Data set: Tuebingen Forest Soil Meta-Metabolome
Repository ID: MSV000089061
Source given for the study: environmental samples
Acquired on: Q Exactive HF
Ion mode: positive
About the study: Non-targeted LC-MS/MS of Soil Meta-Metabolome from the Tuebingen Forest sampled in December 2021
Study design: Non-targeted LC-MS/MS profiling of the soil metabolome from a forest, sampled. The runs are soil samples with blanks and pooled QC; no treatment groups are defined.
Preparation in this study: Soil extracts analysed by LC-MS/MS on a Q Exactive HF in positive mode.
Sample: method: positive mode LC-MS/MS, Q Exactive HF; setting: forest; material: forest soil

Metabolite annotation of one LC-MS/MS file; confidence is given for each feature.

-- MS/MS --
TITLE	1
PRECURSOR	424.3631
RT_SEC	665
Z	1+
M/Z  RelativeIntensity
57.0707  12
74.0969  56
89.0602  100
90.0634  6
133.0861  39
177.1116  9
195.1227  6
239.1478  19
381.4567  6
The ion is C22H50NO6+. Class: Organooxygen compounds.
Peak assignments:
57.0707: C4H9+
195.1227: C8H19O5+

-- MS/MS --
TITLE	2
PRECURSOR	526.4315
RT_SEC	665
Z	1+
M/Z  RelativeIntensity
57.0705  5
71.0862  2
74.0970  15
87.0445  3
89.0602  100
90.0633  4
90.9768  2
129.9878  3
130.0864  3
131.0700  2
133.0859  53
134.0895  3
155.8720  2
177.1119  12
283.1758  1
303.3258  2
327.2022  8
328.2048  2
Likely formula C27H56O8 ([M+NH4]+, ion C27H60NO8+).
Peak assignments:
57.0705: C4H9+
327.2022: C14H31O8+ loss of C13H29N
Ranked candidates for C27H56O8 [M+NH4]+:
CCCCCCCCCCCCCOCCOCCOCCOCCOCCOCCOCCO: 0.19
CCCCCCCCCCCC(C)OCCOCCOCCOCCOCCOCCOCCO (in silico): 0.10
something else: 0.71

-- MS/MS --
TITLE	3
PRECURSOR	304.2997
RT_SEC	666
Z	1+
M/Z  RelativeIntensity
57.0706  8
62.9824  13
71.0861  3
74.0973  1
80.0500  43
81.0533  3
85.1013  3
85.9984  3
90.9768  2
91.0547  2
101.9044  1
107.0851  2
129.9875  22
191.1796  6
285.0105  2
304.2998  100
[M]+ of C21H38N: Cetylpyridinium, CCCCCCCCCCCCCCCC[n+]1ccccc1, or an isomer much like it. Class: Pyridines and derivatives.
Peak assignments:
57.0706: C4H9+
71.0861: C5H11+
80.0500: C5H6N+
85.1013: C6H13+
91.0547: C7H7+
191.1796: C14H23+ loss of C7H15N
304.2998: C21H38N+ (precursor)
Ranked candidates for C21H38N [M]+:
Cetylpyridinium, CCCCCCCCCCCCCCCC[n+]1ccccc1: 0.92
something else: 0.08

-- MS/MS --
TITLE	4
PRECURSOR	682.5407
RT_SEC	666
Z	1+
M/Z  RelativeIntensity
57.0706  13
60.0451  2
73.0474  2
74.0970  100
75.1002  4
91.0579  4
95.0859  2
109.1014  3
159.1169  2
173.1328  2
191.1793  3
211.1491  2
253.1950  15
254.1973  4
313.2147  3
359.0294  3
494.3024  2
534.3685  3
Not annotated.

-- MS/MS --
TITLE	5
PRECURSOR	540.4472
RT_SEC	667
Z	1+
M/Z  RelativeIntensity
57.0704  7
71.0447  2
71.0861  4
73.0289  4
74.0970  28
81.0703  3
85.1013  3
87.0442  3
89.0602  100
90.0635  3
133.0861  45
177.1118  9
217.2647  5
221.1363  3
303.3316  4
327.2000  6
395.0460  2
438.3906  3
The ion is C28H62NO8+.
Peak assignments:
57.0704: C4H9+
71.0861: C5H11+
73.0289: C3H5O2+

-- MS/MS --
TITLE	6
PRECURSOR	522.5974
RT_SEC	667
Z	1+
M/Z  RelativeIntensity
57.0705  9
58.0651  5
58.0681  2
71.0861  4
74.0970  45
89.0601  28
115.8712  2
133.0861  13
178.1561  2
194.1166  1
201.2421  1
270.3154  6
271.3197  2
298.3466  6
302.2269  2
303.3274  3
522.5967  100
The ion is C36H76N+. Class: Organonitrogen compounds.
Peak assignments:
57.0705: C4H9+
58.0651: C3H8N+
71.0861: C5H11+
74.0970: C4H12N+
270.3154: C18H40N+
298.3466: C20H44N+
522.5967: C36H76N+ (precursor)
Ranked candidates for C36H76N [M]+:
hexadecyl-dimethyl-octadecylazanium, CCCCCCCCCCCCCCCCCC[N+](C)(C)CCCCCCCCCCCCCCCC: 0.07
diethyl(dihexadecyl)azanium, CCCCCCCCCCCCCCCC[N+](CC)(CC)CCCCCCCCCCCCCCCC: 0.04
something else: 0.89

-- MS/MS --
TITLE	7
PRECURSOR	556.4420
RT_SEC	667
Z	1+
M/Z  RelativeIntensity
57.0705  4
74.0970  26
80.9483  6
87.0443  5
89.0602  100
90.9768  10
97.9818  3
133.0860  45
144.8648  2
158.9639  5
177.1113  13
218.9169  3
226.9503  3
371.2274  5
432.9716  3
The ion is C28H62NO9+. Class: Organooxygen compounds.
Peak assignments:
87.0443: C4H7O2+
89.0602: C4H9O2+
371.2274: C16H35O9+ loss of C12H27N

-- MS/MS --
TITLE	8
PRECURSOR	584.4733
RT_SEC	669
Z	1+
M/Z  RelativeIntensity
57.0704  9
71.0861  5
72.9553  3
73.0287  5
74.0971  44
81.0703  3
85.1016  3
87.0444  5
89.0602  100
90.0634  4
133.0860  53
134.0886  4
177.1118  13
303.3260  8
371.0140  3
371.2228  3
The ion is C30H66NO9+. Class: Organooxygen compounds.
Peak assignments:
57.0704: C4H9+
71.0861: C5H11+
73.0287: C3H5O2+
87.0444: C4H7O2+
89.0602: C4H9O2+
177.1118: C8H17O4+

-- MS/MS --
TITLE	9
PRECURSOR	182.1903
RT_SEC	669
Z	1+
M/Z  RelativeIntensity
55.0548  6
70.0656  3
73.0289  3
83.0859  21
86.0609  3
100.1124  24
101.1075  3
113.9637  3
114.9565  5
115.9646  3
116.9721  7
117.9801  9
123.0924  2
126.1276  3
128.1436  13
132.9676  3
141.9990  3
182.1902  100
The ion is C12H24N+.
Peak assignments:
55.0548: C4H7+ loss of C8H17N
70.0656: C4H8N+ loss of C8H16
83.0859: C6H11+ loss of C6H13N
100.1124: C6H14N+ loss of C6H10
126.1276: C8H16N+ loss of C4H8
128.1436: C8H18N+ loss of C4H6
182.1902: C12H24N+ (precursor)

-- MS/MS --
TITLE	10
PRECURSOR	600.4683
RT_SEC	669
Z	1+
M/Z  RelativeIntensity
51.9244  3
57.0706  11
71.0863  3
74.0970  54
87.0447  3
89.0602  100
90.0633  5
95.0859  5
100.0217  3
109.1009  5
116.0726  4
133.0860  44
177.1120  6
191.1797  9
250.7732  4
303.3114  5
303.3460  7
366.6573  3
The ion is C30H66NO10+. Class: Organooxygen compounds.
Peak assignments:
57.0706: C4H9+
89.0602: C4H9O2+
95.0859: C7H11+
109.1009: C8H13+
177.1120: C8H17O4+
191.1797: C14H23+

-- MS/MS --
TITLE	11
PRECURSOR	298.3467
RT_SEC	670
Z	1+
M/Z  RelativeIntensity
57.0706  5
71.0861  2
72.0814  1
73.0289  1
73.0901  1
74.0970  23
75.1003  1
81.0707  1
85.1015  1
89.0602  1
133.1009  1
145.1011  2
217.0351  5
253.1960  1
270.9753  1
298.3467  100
The ion is C20H44N+.
Peak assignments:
57.0706: C4H9+
71.0861: C5H11+
72.0814: C4H10N+
74.0970: C4H12N+
85.1015: C6H13+
298.3467: C20H44N+ (precursor)

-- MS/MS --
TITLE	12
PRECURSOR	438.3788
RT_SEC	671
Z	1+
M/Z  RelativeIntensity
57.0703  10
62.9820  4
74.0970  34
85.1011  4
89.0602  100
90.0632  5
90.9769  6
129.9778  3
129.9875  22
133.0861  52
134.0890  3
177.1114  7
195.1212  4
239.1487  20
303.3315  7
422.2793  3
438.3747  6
The ion is C23H52NO6+. Class: Organooxygen compounds.
Peak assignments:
57.0703: C4H9+
85.1011: C6H13+
239.1487: C10H23O6+ loss of C13H29N
438.3747: C23H52NO6+ (precursor)

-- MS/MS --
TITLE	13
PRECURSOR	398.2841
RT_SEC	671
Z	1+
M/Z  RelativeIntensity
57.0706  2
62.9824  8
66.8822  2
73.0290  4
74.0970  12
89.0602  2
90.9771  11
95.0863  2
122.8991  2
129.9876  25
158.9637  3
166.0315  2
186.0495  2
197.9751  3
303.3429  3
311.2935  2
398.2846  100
Unknown.

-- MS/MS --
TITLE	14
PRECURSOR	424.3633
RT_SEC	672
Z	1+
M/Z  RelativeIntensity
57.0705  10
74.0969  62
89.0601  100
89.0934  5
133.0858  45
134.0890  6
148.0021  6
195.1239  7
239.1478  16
The ion is C22H50NO6+. Class: Organooxygen compounds.
Peak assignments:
57.0705: C4H9+
195.1239: C8H19O5+

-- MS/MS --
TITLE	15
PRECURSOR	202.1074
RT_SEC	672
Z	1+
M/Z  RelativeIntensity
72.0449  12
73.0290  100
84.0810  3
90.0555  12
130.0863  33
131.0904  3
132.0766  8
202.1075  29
The ion is C9H16NO4+.
Peak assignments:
72.0449: C3H6NO+ loss of C6H10O3
73.0290: C3H5O2+ loss of C6H11NO2
90.0555: C3H8NO2+ loss of C6H8O2
130.0863: C6H12NO2+ loss of C3H4O2
202.1075: C9H16NO4+ (precursor)

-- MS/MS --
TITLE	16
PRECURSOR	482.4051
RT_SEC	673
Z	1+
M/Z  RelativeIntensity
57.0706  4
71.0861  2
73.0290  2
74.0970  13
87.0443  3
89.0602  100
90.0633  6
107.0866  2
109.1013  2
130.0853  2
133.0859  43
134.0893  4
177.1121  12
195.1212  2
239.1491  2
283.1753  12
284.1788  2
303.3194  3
Likely formula C25H52O7 ([M+NH4]+, ion C25H56NO7+). Class: Organooxygen compounds.
Peak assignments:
283.1753: C12H27O7+ loss of C13H29N
Ranked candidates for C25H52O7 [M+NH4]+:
CCCCCCCCCCCCCOCCOCCOCCOCCOCCOCCO: 0.21
CCCCCCCCCCCC(C)OCCOCCOCCOCCOCCOCCO (in silico): 0.12
CC(C)CCCCCCCCCCOCCOCCOCCOCCOCCOCCO: 0.03
something else: 0.64

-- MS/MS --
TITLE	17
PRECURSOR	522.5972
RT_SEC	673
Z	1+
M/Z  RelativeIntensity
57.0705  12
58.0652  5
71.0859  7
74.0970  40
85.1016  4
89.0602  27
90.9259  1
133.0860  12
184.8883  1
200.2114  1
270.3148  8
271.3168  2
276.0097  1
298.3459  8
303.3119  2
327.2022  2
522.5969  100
The ion is C36H76N+. Class: Organonitrogen compounds.
Peak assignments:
57.0705: C4H9+
58.0652: C3H8N+
71.0859: C5H11+
74.0970: C4H12N+
85.1016: C6H13+
522.5969: C36H76N+ (precursor)
Ranked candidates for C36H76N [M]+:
hexadecyl-dimethyl-octadecylazanium, CCCCCCCCCCCCCCCCCC[N+](C)(C)CCCCCCCCCCCCCCCC: 0.07
diethyl(dihexadecyl)azanium, CCCCCCCCCCCCCCCC[N+](CC)(CC)CCCCCCCCCCCCCCCC: 0.04
something else: 0.89

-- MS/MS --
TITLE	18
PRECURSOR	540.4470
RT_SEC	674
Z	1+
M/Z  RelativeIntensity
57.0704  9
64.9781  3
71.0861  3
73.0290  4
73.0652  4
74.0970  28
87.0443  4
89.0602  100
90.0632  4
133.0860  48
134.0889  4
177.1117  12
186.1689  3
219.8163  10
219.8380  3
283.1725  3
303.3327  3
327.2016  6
The ion is C28H62NO8+.
Peak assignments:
57.0704: C4H9+
327.2016: C14H31O8+

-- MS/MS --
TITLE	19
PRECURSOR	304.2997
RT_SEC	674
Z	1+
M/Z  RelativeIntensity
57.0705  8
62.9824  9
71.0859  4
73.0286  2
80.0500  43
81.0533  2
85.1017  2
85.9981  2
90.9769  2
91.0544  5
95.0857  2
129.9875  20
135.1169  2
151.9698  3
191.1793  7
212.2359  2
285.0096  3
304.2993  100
[M]+ of C21H38N: Cetylpyridinium, CCCCCCCCCCCCCCCC[n+]1ccccc1, or an isomer much like it. Class: Pyridines and derivatives.
Peak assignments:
57.0705: C4H9+
71.0859: C5H11+
80.0500: C5H6N+
91.0544: C7H7+
95.0857: C7H11+
135.1169: C10H15+ loss of C11H23N
191.1793: C14H23+ loss of C7H15N
304.2993: C21H38N+ (precursor)
Ranked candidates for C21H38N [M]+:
Cetylpyridinium, CCCCCCCCCCCCCCCC[n+]1ccccc1: 0.92
something else: 0.08

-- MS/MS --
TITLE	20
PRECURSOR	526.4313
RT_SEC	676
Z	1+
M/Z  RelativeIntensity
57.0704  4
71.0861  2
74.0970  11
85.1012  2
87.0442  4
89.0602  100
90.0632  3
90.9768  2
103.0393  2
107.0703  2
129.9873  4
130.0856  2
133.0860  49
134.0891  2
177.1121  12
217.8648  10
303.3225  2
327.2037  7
Likely formula C27H56O8 ([M+NH4]+, ion C27H60NO8+). Class: Organooxygen compounds.
Peak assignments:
57.0704: C4H9+
Ranked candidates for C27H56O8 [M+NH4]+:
CCCCCCCCCCCCCOCCOCCOCCOCCOCCOCCOCCO: 0.19
CCCCCCCCCCCC(C)OCCOCCOCCOCCOCCOCCOCCO (in silico): 0.10
something else: 0.71

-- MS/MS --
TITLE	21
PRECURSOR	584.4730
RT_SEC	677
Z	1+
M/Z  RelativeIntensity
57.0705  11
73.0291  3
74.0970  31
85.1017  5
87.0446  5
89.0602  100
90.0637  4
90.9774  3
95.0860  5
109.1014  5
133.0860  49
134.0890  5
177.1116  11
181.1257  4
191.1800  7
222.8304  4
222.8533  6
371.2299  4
The ion is C30H66NO9+. Class: Organooxygen compounds.
Peak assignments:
57.0705: C4H9+
85.1017: C6H13+
87.0446: C4H7O2+
89.0602: C4H9O2+
95.0860: C7H11+
109.1014: C8H13+
177.1116: C8H17O4+
191.1800: C14H23+

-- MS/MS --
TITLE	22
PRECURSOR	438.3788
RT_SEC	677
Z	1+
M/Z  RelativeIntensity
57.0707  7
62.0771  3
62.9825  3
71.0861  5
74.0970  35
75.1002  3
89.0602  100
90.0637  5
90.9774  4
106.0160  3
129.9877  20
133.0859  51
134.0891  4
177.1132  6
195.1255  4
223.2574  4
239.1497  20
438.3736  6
The ion is C23H52NO6+. Class: Organooxygen compounds.
Peak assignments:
57.0707: C4H9+
71.0861: C5H11+
239.1497: C10H23O6+ loss of C13H29N

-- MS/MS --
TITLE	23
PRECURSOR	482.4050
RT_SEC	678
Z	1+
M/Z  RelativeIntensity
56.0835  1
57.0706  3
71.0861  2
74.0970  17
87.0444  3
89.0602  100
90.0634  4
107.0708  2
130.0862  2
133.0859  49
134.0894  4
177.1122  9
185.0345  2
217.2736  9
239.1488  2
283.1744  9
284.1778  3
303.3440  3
Likely formula C25H52O7 ([M+NH4]+, ion C25H56NO7+). Class: Organooxygen compounds.
Ranked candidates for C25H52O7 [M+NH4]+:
CCCCCCCCCCCCCOCCOCCOCCOCCOCCOCCO: 0.21
CCCCCCCCCCCC(C)OCCOCCOCCOCCOCCOCCO (in silico): 0.12
CC(C)CCCCCCCCCCOCCOCCOCCOCCOCCOCCO: 0.03
something else: 0.64

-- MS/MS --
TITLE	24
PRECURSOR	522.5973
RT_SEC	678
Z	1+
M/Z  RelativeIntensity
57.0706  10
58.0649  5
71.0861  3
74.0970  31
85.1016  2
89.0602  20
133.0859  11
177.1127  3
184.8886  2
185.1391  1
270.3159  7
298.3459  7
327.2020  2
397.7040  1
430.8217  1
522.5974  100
The ion is C36H76N+.
Peak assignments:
57.0706: C4H9+
58.0649: C3H8N+
71.0861: C5H11+
74.0970: C4H12N+
85.1016: C6H13+
270.3159: C18H40N+
522.5974: C36H76N+ (precursor)
Ranked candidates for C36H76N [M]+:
hexadecyl-dimethyl-octadecylazanium, CCCCCCCCCCCCCCCCCC[N+](C)(C)CCCCCCCCCCCCCCCC: 0.07
diethyl(dihexadecyl)azanium, CCCCCCCCCCCCCCCC[N+](CC)(CC)CCCCCCCCCCCCCCCC: 0.04
something else: 0.89

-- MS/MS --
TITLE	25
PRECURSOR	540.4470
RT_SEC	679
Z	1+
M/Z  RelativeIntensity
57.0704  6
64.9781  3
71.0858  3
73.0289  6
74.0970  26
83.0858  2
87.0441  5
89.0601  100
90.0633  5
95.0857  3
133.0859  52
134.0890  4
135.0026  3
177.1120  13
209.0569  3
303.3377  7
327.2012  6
The ion is C28H62NO8+. Class: Organooxygen compounds.
Peak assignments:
57.0704: C4H9+
73.0289: C3H5O2+
87.0441: C4H7O2+
327.2012: C14H31O8+

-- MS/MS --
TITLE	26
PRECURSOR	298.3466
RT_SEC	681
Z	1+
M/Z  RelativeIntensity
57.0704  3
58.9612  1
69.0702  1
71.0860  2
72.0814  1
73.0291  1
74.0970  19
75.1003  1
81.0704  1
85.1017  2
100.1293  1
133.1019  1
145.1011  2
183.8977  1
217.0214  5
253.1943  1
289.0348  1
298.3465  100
The ion is C20H44N+. Class: Organonitrogen compounds.
Peak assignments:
57.0704: C4H9+
71.0860: C5H11+
72.0814: C4H10N+
74.0970: C4H12N+
85.1017: C6H13+
298.3465: C20H44N+ (precursor)

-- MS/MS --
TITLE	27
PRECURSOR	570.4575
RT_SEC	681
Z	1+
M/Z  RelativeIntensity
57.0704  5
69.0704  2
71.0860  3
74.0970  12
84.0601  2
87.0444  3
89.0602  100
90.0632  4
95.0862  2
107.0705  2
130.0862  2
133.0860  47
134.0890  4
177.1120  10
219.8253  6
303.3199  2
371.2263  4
Likely formula C29H60O9 ([M+NH4]+, ion C29H64NO9+). Class: Organooxygen compounds.
Peak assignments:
57.0704: C4H9+
89.0602: C4H9O2+
177.1120: C8H17O4+
Ranked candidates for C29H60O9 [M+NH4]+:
CCCCCCCCCCCC(C)OCCOCCOCCOCCOCCOCCOCCOCCO: 0.26
CCCCCCCCCCCCCOCCOCCOCCOCCOCCOCCOCCOCCO: 0.14
CCCCCCCCCCC(CC)OCCOCCOCCOCCOCCOCCOCCOCCO (in silico): 0.04
CCCCCCC(CCCCCC)OCCOCCOCCOCCOCCOCCOCCOCCO (in silico): 0.03
something else: 0.53

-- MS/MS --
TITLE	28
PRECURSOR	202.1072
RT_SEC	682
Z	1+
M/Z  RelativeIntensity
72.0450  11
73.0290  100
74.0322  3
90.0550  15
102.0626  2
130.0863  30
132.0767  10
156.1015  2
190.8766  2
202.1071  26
The ion is C9H16NO4+.
Peak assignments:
72.0450: C3H6NO+ loss of C6H10O3
73.0290: C3H5O2+ loss of C6H11NO2
90.0550: C3H8NO2+ loss of C6H8O2
130.0863: C6H12NO2+ loss of C3H4O2
202.1071: C9H16NO4+ (precursor)

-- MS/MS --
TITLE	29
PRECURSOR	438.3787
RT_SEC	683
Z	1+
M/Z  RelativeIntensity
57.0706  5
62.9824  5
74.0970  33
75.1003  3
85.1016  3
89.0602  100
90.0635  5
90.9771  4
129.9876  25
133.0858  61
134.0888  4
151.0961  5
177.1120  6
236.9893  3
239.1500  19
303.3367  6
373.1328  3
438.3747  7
The ion is C23H52NO6+. Class: Organooxygen compounds.
Peak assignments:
57.0706: C4H9+
151.0961: C6H15O4+
239.1500: C10H23O6+ loss of C13H29N
438.3747: C23H52NO6+ (precursor)
